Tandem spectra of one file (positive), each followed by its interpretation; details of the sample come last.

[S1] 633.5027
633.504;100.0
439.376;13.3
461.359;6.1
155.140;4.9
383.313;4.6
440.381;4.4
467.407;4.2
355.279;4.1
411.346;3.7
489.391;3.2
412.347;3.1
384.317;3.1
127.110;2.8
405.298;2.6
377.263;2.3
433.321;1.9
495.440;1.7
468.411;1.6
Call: Assigned ions: 489.391 C29H54NaO4+, 461.359 C27H50NaO4+, 411.346 C25H47O4+, 355.279 C19H40NaO4+. Ion C37H70NaO6+, likely [M+Na]+ of C37H70O6; structure open. Likely class: Glycerolipids. tR 551 s.

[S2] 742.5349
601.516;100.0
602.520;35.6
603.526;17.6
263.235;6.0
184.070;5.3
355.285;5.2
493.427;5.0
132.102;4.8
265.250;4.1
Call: Assigned ions: 601.516 C39H69O4+, 132.102 C6H14NO2+. Ion formula C41H77NO8P+; adduct and structure open. Likely class: Glycerophospholipids. tR 588 s.

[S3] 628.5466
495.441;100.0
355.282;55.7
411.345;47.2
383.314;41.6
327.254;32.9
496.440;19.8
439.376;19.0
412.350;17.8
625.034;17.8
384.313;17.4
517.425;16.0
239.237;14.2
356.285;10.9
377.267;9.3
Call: Ion formula C37H74NO6+; adduct and structure open. Likely class: Glycerolipids. tR 605 s.

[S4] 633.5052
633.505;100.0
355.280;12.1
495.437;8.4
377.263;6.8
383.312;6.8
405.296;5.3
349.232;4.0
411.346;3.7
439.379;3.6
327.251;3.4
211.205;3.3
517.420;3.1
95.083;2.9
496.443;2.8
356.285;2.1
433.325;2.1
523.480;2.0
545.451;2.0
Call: Main product ions: 383.312 C21H44NaO4+, 355.280 C19H40NaO4+. Ion C37H70NaO6+, likely [M+Na]+ of C37H70O6; structure open. Likely class: Glycerolipids. tR 614 s.

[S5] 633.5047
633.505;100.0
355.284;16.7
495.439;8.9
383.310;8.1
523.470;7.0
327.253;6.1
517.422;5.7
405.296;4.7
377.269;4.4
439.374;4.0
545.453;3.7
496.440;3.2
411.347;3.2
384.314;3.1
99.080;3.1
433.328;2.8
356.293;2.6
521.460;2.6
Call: Main product ions: 517.422 C31H58NaO4+, 355.284 C21H39O4+, 327.253 C19H35O4+. Ion C37H70NaO6+, likely [M+Na]+ of C37H70O6; structure open. Likely class: Glycerolipids. tR 615 s.

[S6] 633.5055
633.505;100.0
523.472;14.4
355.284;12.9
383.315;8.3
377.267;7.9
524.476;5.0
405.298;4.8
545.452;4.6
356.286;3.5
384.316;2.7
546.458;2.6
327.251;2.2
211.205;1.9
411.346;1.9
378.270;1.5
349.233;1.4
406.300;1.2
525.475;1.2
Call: Peaks explained: 523.472 C33H63O4+, 405.298 C23H42NaO4+, 383.315 C23H43O4+, 355.284 C21H39O4+. Ion C37H70NaO6+, likely [M+Na]+ of C37H70O6; structure open. Likely class: Glycerolipids. tR 627 s.

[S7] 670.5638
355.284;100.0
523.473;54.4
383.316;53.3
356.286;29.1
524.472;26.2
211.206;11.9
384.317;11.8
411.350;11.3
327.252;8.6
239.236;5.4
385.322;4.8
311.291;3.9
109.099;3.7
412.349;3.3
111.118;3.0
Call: Peaks explained: 383.316 C23H43O4+, 355.284 C21H39O4+, 327.252 C19H35O4+, 239.236 C16H31O+, 211.206 C14H27O+. Ion formula C39H76NO7+; adduct and structure open. Likely class: Glycerolipids. tR 632 s.

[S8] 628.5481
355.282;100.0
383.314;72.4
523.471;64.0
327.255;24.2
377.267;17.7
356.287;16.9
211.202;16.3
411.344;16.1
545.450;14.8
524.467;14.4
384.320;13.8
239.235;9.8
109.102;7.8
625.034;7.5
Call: Fragments: 523.471 C33H63O4+, 383.314 C23H43O4+, 355.282 C21H39O4+. Ion formula C37H74NO6+; adduct and structure open. Likely class: Glycerolipids. tR 635 s.

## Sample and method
Source given for the study: food metagenome
Mass spectrometer: maXis
Preparation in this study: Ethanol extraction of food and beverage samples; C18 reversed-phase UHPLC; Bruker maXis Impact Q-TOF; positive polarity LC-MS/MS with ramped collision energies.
Extract: ethanol
Material: food and beverage
Method: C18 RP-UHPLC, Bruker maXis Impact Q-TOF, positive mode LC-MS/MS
Project: Global Foodomics dataset 3500
Tags: food
